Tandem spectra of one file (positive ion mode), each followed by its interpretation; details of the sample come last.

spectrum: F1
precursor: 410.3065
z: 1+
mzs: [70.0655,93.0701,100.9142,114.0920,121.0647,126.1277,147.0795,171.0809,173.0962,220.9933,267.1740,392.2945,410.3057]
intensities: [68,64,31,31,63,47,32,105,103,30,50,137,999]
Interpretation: The ion is C27H40NO2+. Class: Steroids and steroid derivatives. Confidence 0.99. Elutes at 249 s.
Peak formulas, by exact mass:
- 70.0655 C4H8N+
- 93.0701 C7H9+
- 114.0920 C6H12NO+
- 121.0647 C8H9O+
- 126.1277 C8H16N+
- 171.0809 C12H11O+
- 173.0962 C12H13O+
- 267.1740 C19H23O+
- 392.2945 C27H38NO+
- 410.3057 precursor

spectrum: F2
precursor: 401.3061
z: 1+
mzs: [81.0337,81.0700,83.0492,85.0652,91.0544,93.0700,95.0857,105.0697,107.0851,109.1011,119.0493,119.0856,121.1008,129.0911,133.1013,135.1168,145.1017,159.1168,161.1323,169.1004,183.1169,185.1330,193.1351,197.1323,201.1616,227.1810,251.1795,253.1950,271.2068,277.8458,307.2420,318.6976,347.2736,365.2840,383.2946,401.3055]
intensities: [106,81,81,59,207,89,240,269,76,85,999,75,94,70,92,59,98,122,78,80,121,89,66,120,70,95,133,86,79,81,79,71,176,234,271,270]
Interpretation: The ion is C26H41O3+. Confidence 0.96. Elutes at 254 s.
Peak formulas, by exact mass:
- 81.0337 C5H5O+
- 81.0700 C6H9+
- 83.0492 C5H7O+
- 85.0652 C5H9O+
- 91.0544 C7H7+
- 93.0700 C7H9+
- 95.0857 C7H11+
- 105.0697 C8H9+
- 107.0851 C8H11+
- 109.1011 C8H13+
- 119.0493 C8H7O+
- 119.0856 C9H11+
- 129.0911 C7H13O2+
- 133.1013 C10H13+
- 135.1168 C10H15+
- 145.1017 C11H13+
- 159.1168 C12H15+
- 161.1323 C12H17+
- 169.1004 C13H13+
- 183.1169 C14H15+
- 185.1330 C14H17+
- 197.1323 C15H17+
- 253.1950 C19H25+
- 271.2068 C19H27O+
- 307.2420 C23H31+
- 347.2736 C26H35+
- 365.2840 C26H37O+
- 383.2946 C26H39O2+
- 401.3055 precursor

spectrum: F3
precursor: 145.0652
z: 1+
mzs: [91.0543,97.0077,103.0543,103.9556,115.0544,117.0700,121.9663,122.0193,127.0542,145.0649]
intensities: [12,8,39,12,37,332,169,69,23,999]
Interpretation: The ion is C10H9O+. Confidence 0.99. Elutes at 247 s.
Peak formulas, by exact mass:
- 103.0543 C8H7+
- 115.0544 C9H7+
- 117.0700 C9H9+
- 127.0542 C10H7+
- 145.0649 precursor
Chance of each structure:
- 2-Naphthalenol, Oc1ccc2ccccc2c1 as [M+H]+ 0.04
- Methylcinnamate, COC(=O)C=Cc1ccccc1 as [M+H-H2O]+ 0.04
- 4-phenylbut-3-enoic acid, O=C(O)CC=Cc1ccccc1 as [M+H-H2O]+ 0.03
- none of these 0.89

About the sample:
Organisms in the study include: Homo sapiens, Solanum lycopersicum
Mass spectrometer: Q Exactive
This injection: group: mixture percent fecal 1_fecal 2_tomato_serum: 50_0_50_0; method: C18-polar chromatography, positive mode, Q Exactive; material: mixture of extracts; extract: 70/30 methanol/water, SPE
Title: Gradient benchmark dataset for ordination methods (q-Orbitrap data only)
